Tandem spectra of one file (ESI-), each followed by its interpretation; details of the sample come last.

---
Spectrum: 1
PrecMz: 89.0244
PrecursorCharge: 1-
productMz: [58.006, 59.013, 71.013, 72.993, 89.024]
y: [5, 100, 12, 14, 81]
assignment: [null, "C2H3O2- (loss of CH2O)", "C3H3O2- (loss of H2O)", "C2HO3- (loss of CH4)", "precursor"]
-> The ion is C3H5O3-. Retention 11.2 min. Energy setting: 77.

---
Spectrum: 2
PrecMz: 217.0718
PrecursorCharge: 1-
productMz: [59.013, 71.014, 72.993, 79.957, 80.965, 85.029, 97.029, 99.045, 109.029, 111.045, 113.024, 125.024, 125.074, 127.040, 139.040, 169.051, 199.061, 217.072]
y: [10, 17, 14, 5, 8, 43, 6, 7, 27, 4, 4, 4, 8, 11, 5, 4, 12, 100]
assignment: ["C2H3O2-", "C3H3O2-", "C2HO3-", null, null, "C4H5O2-", "C5H5O2-", "C5H7O2-", "C6H5O2-", "C6H7O2-", "C5H5O3-", "C6H5O3- (loss of C3H8O3)", null, "C6H7O3- (loss of C3H6O3)", "C7H7O3- (loss of C2H6O3)", "C8H9O4- (loss of CH4O2)", "C9H11O5- (loss of H2O)", "precursor"]
-> Ion C9H13O6-, likely [M-H]- of C9H14O6; structure open. Retention 11.5 min. Energy setting: 77.

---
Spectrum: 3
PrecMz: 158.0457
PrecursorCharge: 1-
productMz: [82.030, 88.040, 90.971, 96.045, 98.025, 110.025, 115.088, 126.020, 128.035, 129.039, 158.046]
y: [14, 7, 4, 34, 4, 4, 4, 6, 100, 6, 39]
assignment: ["C4H4NO- (loss of C2H4O3)", "C3H6NO2- (loss of C3H2O2)", null, "C5H6NO- (loss of CH2O3)", null, null, null, "C5H4NO3- (loss of CH4O)", "C5H6NO3- (loss of CH2O)", null, "precursor"]
-> The ion is C6H8NO4-. Retention 11.3 min. Energy setting: 77.

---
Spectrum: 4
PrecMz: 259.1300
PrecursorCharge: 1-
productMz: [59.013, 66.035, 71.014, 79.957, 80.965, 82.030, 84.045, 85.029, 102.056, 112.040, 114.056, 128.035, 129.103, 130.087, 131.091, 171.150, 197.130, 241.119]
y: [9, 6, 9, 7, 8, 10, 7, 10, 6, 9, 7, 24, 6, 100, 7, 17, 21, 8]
assignment: ["C2H3O2-", "C4H4N-", "C3H3O2-", null, null, "C4H4NO-", "C4H6NO-", "C4H5O2-", "C4H8NO2-", "C5H6NO2-", "C5H8NO2-", "C5H6NO3-", "C6H13N2O-", "C6H12NO2-", null, "C9H19N2O- (loss of C2O4)", "C10H17N2O2- (loss of CH2O3)", "C11H17N2O4- (loss of H2O)"]
-> The ion is C11H19N2O5-. Class: Carboxylic acids and derivatives. Retention 11.7 min. Energy setting: 77.

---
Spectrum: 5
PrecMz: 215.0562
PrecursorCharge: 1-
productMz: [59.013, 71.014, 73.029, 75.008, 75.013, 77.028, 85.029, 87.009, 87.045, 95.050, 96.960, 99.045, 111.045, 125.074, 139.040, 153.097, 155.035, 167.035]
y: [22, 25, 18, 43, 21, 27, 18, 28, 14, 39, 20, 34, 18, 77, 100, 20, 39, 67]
assignment: ["C2H3O2-", "C3H3O2-", "C3H5O2-", "C2H3O3-", null, null, "C4H5O2-", "C3H3O3-", "C4H7O2-", "C6H7O-", null, "C5H7O2-", "C6H7O2-", null, "C7H7O3- (loss of C2H4O3)", null, "C7H7O4- (loss of C2H4O2)", "C8H7O4- (loss of CH4O2)"]
-> The ion is C9H11O6-. Retention 11.7 min. Energy setting: 77.

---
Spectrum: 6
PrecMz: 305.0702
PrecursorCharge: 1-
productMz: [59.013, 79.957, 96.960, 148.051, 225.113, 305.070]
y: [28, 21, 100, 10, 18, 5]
assignment: ["C2H3O2-", null, "HO4S-", null, "C12H17O4- (loss of SO3)", "precursor"]
-> Ion C12H17O7S-, likely [M-H]- of C12H18O7S; structure open. Retention 10.9 min. Energy setting: 77.
Structure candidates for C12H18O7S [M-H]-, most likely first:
Sulfo jasmonate, O=C(O)CC1CCC(=O)C1CC=CCCOS(=O)(=O)O (30%)
CC(C=CCC1C(=O)CCC1CC(=O)O)OS(=O)(=O)O (7%)
something else (63%)

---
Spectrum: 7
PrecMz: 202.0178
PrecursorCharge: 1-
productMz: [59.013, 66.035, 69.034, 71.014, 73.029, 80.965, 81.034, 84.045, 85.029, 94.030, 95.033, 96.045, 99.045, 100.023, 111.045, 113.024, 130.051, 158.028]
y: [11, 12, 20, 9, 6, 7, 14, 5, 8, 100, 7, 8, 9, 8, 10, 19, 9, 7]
assignment: ["C2H3O2-", "C4H4N-", "C4H5O-", "C3H3O2-", "C3H5O2-", "HO3S-", "C5H5O-", "C4H6NO-", "C4H5O2-", "C5H4NO-", null, "C5H6NO-", "C5H7O2-", "C4H6NS-", "C6H7O2- (loss of CHNO2S)", "C5H5O3- (loss of C2H3NOS)", "C5H8NO3- (loss of C2OS)", "C6H8NO2S- (loss of CO2)"]
-> Best ion formula, uncertain: C7H8NO4S-. Retention 11.2 min. Energy setting: 77.

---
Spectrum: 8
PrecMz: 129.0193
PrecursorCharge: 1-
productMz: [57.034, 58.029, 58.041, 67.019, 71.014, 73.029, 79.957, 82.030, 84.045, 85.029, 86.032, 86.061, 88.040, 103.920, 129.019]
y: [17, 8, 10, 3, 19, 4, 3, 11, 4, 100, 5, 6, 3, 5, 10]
assignment: ["C3H5O- (loss of C2O3)", null, null, null, "C3H3O2- (loss of C2H2O2)", null, null, null, null, "C4H5O2- (loss of CO2)", null, null, null, null, "precursor"]
-> The ion is C5H5O4-. Retention 11.6 min. Energy setting: 77.

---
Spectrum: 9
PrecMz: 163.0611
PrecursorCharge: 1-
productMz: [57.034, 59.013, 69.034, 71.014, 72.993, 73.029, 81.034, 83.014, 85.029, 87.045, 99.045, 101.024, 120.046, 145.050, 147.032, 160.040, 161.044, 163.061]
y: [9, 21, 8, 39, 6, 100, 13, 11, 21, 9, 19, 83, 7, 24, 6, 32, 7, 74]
assignment: ["C3H5O-", "C2H3O2-", "C4H5O- (loss of C2H6O4)", "C3H3O2- (loss of C3H8O3)", "C2HO3- (loss of C4H10O2)", "C3H5O2- (loss of C3H6O3)", "C5H5O- (loss of CH6O4)", "C4H3O2- (loss of C2H8O3)", "C4H5O2- (loss of C2H6O3)", "C4H7O2- (loss of C2H4O3)", "C5H7O2- (loss of CH2O2 + H2O)", "C4H5O3- (loss of C2H6O2)", null, "C6H9O4- (loss of H2O)", null, null, null, "precursor"]
-> The ion is C6H11O5-. Retention 11.0 min. Energy setting: 77.

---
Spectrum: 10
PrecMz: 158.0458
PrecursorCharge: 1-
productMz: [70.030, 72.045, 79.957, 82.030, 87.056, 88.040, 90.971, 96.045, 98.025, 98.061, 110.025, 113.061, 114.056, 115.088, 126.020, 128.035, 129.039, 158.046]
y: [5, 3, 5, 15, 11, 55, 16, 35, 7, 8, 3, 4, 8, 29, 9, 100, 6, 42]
assignment: ["C3H4NO- (loss of C3H4O3)", null, null, "C4H4NO- (loss of C2H4O3)", null, "C3H6NO2- (loss of C3H2O2)", null, "C5H6NO- (loss of CH2O3)", "C4H4NO2- (loss of C2H4O2)", null, null, null, "C5H8NO2- (loss of CO2)", null, "C5H4NO3- (loss of CH4O)", "C5H6NO3- (loss of CH2O)", null, "precursor"]
-> The ion is C6H8NO4-. Retention 10.9 min. Energy setting: 77.

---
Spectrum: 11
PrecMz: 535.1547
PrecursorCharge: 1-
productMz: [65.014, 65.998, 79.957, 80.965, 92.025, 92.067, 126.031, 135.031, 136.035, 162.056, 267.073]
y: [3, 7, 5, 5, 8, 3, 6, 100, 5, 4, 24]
assignment: [null, "C3NO-", null, null, "C4H2N3-", null, "C4H4N3O2-", "C5H3N4O-", null, null, "C10H11N4O5-"]
-> The ion is C20H23N8O10-. Retention 10.9 min. Energy setting: 77.

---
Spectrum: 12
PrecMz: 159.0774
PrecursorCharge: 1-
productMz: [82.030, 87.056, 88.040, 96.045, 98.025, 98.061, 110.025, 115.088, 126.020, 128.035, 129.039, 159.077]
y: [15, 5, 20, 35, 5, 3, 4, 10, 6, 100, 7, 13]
assignment: ["C4H4NO- (loss of C2H7NO2)", "C3H7N2O- (loss of C3H4O2)", "C3H6NO2- (loss of C3H5NO)", "C5H6NO- (loss of CH5NO2)", "C4H4NO2- (loss of C2H7NO)", null, "C5H4NO2- (loss of CH7NO)", "C5H11N2O- (loss of CO2)", null, "C5H6NO3- (loss of CH5N)", null, "precursor"]
-> Ion C6H11N2O3-, likely [M-H]- of C6H12N2O3; structure open. Class: Carboxylic acids and derivatives. Retention 11.2 min. Energy setting: 77.
Structure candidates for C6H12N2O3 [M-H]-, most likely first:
alanyl-L-alanine, CC(N)C(=O)NC(C)C(=O)O (18%)
N5-methylglutamine, CNC(=O)CCC(N)C(=O)O (7%)
something else (75%)

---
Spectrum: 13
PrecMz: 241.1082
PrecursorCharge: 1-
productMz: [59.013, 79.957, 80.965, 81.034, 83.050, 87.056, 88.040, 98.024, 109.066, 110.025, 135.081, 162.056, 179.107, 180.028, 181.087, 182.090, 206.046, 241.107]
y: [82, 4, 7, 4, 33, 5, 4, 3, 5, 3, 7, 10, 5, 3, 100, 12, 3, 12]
assignment: ["C2H3O2-", null, null, "C5H5O-", "C5H7O-", null, null, null, "C7H9O-", null, "C9H11O-", null, "C11H15O2- (loss of CH2O3)", null, "C10H13O3- (loss of C2H4O2)", null, null, "precursor"]
-> The ion is C12H17O5-. Retention 11.0 min. Energy setting: 77.

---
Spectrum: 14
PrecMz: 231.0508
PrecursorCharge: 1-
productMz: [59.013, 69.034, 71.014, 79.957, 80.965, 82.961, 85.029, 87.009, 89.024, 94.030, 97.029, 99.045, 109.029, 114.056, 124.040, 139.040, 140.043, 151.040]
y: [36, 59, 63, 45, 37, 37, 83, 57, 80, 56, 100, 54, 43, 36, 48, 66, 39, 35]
assignment: ["C2H3O2-", "C4H5O-", "C3H3O2-", null, null, null, "C4H5O2-", "C3H3O3-", "C3H5O3-", null, "C5H5O2-", "C5H7O2-", "C6H5O2-", null, null, "C7H7O3- (loss of C2H4O4)", null, "C8H7O3- (loss of CH4O4)"]
-> Ion C9H11O7-, likely [M-H]- of C9H12O7; structure open. Retention 11.0 min. Energy setting: 77.

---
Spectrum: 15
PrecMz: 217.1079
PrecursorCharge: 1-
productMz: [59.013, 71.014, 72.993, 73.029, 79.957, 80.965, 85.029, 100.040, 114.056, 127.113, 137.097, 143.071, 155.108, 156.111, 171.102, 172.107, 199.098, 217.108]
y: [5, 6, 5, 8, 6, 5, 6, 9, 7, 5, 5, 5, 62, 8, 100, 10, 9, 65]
assignment: ["C2H3O2-", "C3H3O2-", "C2HO3-", "C3H5O2-", null, null, "C4H5O2-", null, null, "C8H15O- (loss of C2H2O4)", "C9H13O- (loss of CH4O4)", "C7H11O3- (loss of C3H6O2)", "C9H15O2- (loss of CH2O3)", null, "C9H15O3- (loss of CH2O2)", null, "C10H15O4- (loss of H2O)", "precursor"]
-> The ion is C10H17O5-. Retention 11.0 min. Energy setting: 77.

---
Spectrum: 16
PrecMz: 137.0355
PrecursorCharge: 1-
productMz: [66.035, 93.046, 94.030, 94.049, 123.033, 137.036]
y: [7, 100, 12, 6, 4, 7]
assignment: ["C4H4N- (loss of C2HNO2)", "C5H5N2- (loss of CO2)", "C5H4NO- (loss of HNCO)", null, null, "precursor"]
-> The ion is C6H5N2O2-. Retention 11.2 min. Energy setting: 77.

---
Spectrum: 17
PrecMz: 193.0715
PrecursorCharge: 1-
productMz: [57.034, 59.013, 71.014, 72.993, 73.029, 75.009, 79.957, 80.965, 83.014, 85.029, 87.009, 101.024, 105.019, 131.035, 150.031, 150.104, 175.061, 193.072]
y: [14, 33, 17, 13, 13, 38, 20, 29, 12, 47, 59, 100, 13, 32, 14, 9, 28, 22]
assignment: ["C3H5O-", "C2H3O2-", "C3H3O2-", "C2HO3-", "C3H5O2-", "C2H3O3-", null, null, "C4H3O2-", "C4H5O2-", "C3H3O3-", "C4H5O3- (loss of C3H8O3)", "C3H5O4- (loss of C4H8O2)", "C5H7O4- (loss of C2H6O2)", null, null, "C7H11O5- (loss of H2O)", "precursor"]
-> Ion C7H13O6-, likely [M-H]- of C7H14O6; structure open. Retention 11.4 min. Energy setting: 77.
Structure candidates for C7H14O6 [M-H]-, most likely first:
2,4,5,6-tetrahydroxyheptanoic acid, CC(O)C(O)C(O)CC(O)C(=O)O (11%)
2-(hydroxymethyl)-6-methyloxane-2,3,4,5-tetrol, CC1OC(O)(CO)C(O)C(O)C1O (5%)
3,4,5,6-tetrahydroxyheptanoic acid, CC(O)C(O)C(O)C(O)CC(=O)O (3%)
something else (81%)

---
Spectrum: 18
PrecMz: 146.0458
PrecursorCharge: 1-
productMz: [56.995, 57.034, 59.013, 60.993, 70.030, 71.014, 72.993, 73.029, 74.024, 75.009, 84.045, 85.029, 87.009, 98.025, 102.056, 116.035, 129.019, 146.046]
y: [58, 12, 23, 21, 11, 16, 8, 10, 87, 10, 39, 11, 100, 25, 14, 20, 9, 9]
assignment: [null, "C3H5O- (loss of C2H3NO3)", "C2H3O2- (loss of C3H5NO2)", "CHO3- (loss of C4H7NO)", "C3H4NO- (loss of C2H4O3)", "C3H3O2- (loss of C2H5NO2)", "C2HO3- (loss of C3H7NO)", "C3H5O2- (loss of C2H3NO2)", "C2H4NO2- (loss of C3H4O2)", "C2H3O3- (loss of C3H5NO)", "C4H6NO- (loss of CH2O3)", "C4H5O2- (loss of CH3NO2)", "C3H3O3- (loss of C2H5NO)", "C4H4NO2- (loss of CH4O2)", "C4H8NO2- (loss of CO2)", "C4H6NO3- (loss of CH2O)", "C5H5O4- (loss of NH3)", "precursor"]
-> The ion is C5H8NO4-. Retention 11.0 min. Energy setting: 77.

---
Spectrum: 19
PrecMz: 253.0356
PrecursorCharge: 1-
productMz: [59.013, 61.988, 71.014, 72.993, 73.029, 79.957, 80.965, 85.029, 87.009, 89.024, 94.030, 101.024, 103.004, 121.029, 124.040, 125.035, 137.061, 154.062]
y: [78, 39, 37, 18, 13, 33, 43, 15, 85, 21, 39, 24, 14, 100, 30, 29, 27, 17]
assignment: ["C2H3O2-", null, "C3H3O2-", "C2HO3-", "C3H5O2-", null, null, "C4H5O2-", "C3H3O3-", "C3H5O3-", null, "C4H5O3-", "C3H3O4-", "C7H5O2-", null, null, "C8H9O2-", null]
-> The ion is C11H9O7-. Retention 11.5 min. Energy setting: 77.

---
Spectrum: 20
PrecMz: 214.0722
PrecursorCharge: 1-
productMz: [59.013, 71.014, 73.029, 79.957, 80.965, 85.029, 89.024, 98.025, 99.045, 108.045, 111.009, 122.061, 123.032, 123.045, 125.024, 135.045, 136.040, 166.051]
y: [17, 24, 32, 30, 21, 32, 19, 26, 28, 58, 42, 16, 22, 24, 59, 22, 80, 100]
assignment: ["C2H3O2-", "C3H3O2-", "C3H5O2-", null, null, "C4H5O2-", "C3H5O3-", "C4H4NO2-", "C5H7O2-", "C6H6NO-", "C5H3O3-", "C7H8NO- (loss of C2H4O4)", "C6H5NO2-•", "C7H7O2- (loss of C2H5NO3)", "C6H5O3- (loss of C3H7NO2)", "C8H7O2- (loss of CH5NO3)", "C7H6NO2- (loss of C2H6O3)", "C8H8NO3- (loss of CH4O2)"]
-> The ion is C9H12NO5-. Retention 11.1 min. Energy setting: 77.

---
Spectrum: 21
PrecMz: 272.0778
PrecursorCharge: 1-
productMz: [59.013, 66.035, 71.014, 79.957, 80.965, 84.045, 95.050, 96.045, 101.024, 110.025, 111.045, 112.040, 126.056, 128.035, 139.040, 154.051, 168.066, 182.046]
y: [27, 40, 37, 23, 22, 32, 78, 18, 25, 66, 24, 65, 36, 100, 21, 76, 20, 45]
assignment: ["C2H3O2-", "C4H4N-", "C3H3O2-", null, null, "C4H6NO-", "C6H7O-", "C5H6NO-", "C4H5O3-", "C5H4NO2-", "C6H7O2-", "C5H6NO2-", "C6H8NO2-", "C5H6NO3-", "C7H7O3-", "C7H8NO3-", "C8H10NO3-", "C8H8NO4- (loss of C3H6O3)"]
-> The ion is C11H14NO7-. This ion alone may not settle the call. Retention 11.3 min. Energy setting: 77.

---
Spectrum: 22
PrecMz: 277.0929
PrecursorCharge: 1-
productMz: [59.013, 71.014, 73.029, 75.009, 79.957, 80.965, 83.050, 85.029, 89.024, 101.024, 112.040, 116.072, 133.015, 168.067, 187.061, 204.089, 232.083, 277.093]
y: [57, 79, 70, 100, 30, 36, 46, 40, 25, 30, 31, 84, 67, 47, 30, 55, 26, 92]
assignment: ["C2H3O2-", "C3H3O2-", "C3H5O2-", "C2H3O3-", null, null, "C5H7O-", "C4H5O2-", "C3H5O3-", "C4H5O3-", null, null, null, null, "C8H11O5- (loss of C3H6O3)", null, null, "precursor"]
-> The ion is C11H17O8-. Retention 11.2 min. Energy setting: 77.

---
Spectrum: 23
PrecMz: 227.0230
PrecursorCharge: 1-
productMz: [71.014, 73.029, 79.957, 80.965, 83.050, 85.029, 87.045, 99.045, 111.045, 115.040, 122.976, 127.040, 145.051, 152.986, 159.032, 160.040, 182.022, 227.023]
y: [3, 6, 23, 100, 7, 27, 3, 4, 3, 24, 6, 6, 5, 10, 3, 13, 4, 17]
assignment: [null, "C3H5O2-", null, "HO3S-", "C5H7O-", "C4H5O2-", null, "C5H7O2-", null, "C5H7O3-", "C2H3O4S-", "C6H7O3- (loss of H4O4S)", "C6H9O4- (loss of H2O3S)", "C3H5O5S- (loss of C3H6O2)", null, null, null, "precursor"]
-> The ion is C6H11O7S-. Retention 10.9 min. Energy setting: 77.

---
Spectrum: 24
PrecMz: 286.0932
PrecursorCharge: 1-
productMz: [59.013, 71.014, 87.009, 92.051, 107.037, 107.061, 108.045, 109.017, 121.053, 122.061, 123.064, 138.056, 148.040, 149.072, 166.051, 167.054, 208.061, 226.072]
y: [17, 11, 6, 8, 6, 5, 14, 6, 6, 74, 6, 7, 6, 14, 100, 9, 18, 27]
assignment: ["C2H3O2-", "C3H3O2-", "C3H3O3-", "C6H6N-", null, null, "C6H6NO-", null, null, "C7H8NO-", null, "C7H8NO2-", "C8H6NO2-", null, "C8H8NO3-", null, "C10H10NO4- (loss of C2H6O3)", "C10H12NO5- (loss of C2H4O2)"]
-> The ion is C12H16NO7-. Retention 11.0 min. Energy setting: 77.

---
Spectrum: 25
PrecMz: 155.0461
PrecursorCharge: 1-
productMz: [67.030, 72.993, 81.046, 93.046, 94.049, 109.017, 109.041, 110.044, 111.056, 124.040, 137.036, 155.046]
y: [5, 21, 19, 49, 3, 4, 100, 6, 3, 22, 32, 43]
assignment: ["C3H3N2- (loss of C3H4O3)", "C2HO3- (loss of C4H6N2)", "C4H5N2- (loss of C2H2O3)", "C5H5N2- (loss of CH2O3)", null, null, "C5H5N2O- (loss of CH2O2)", null, null, null, "C6H5N2O2- (loss of H2O)", "precursor"]
-> The ion is C6H7N2O3-. Class: Azoles. Retention 11.3 min. Energy setting: 77.

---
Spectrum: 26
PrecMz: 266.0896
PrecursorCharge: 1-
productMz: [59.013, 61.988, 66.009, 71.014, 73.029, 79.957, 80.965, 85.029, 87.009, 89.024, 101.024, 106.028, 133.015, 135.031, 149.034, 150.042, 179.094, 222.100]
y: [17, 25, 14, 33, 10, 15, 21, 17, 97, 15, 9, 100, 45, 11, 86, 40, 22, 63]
assignment: ["C2H3O2-", null, null, "C3H3O2-", "C3H5O2-", null, null, "C4H5O2-", "C3H3O3-", "C3H5O3-", "C4H5O3-", "C4H2N4-•", null, "C5H3N4O-", "C5H3N5O-•", "C5H4N5O-", "C8H11N4O- (loss of C2HNO3)", "C9H12N5O2- (loss of CO2)"]
-> The ion is C10H12N5O4-. Retention 11.7 min. Energy setting: 77.

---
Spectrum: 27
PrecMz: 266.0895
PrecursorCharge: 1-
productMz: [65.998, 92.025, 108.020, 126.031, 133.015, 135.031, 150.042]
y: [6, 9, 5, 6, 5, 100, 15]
assignment: ["C3NO-", "C4H2N3-", "C4H2N3O-", "C4H4N3O2-", null, "C5H3N4O-", "C5H4N5O-"]
-> Ion C10H12N5O4-, likely [M-H]- of C10H13N5O4; structure open. Class: Purine nucleosides. Retention 10.9 min. Energy setting: 77.
Structure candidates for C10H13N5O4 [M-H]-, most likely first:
2'-Deoxyguanosine, N=c1nc(O)c2ncn(C3CC(O)C(CO)O3)c2[nH]1 (8%)
NC1C(O)C(CO)OC1n1cnc2c(=O)[nH]cnc21 (5%)
Nc1nc2c(ncn2CC2(CO)OC2CO)c(=O)[nH]1 (4%)
something else (83%)

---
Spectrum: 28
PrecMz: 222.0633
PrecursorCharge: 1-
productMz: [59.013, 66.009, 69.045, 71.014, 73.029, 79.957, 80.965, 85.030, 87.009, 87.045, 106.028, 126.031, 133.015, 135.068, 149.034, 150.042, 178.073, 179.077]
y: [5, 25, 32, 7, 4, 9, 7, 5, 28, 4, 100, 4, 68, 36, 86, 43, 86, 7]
assignment: ["C2H3O2-", null, "C3H5N2-", "C3H3O2-", "C3H5O2-", null, null, "C4H5O2-", "C3H3O3-", null, "C4H2N4-•", "C4H4N3O2- (loss of C4H4N2O)", null, "C6H7N4- (loss of C2HNO3)", "C5H3N5O-•", "C5H4N5O- (loss of C3H4O2)", "C7H8N5O- (loss of CO2)", null]
-> Ion C8H8N5O3-, likely [M-H]- of C8H9N5O3; structure open. Class: Carboxylic acids and derivatives. Retention 11.3 min. Energy setting: 77.
Structure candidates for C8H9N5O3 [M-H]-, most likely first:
2-[(6-oxo-1,7-dihydropurin-2-yl)amino]propanoic acid, CC(Nc1nc2nc[nH]c2c(=O)[nH]1)C(=O)O (40%)
CC(Nc1nc(O)nc2[nH]cnc12)C(=O)O (in silico) (3%)
something else (57%)

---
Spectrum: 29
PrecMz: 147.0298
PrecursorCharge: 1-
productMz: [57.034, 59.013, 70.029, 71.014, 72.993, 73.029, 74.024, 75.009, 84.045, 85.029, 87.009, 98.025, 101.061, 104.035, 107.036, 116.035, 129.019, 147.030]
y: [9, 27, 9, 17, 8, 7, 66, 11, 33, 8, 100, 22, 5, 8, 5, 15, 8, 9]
assignment: ["C3H5O- (loss of C2H2O4)", "C2H3O2- (loss of C3H4O3)", null, "C3H3O2- (loss of C2H4O3)", "C2HO3- (loss of C3H6O2)", "C3H5O2- (loss of C2H2O3)", null, "C2H3O3- (loss of C3H4O2)", null, "C4H5O2- (loss of CH2O3)", "C3H3O3- (loss of C2H4O2)", null, null, null, null, null, "C5H5O4- (loss of H2O)", "precursor"]
-> The ion is C5H7O5-. May be an in-source fragment. Retention 11.0 min. Energy setting: 77.

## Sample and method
Source given for the study: Mus musculus
Instrument: Thermo Q Exactive Orbitrap
Study design: Germ-free NOD mice were colonized with stool microbiota from human trial participants who did or did not respond to short-chain fatty acid biotherapy. Stool metabolomes of the pups were compared between mice receiving responder and non-responder microbiota.
Run details: material: Feces; chromatography: HILIC; Merck SeQuant ZIC-pHILIC (150 x 2.1mm,5um)
Study: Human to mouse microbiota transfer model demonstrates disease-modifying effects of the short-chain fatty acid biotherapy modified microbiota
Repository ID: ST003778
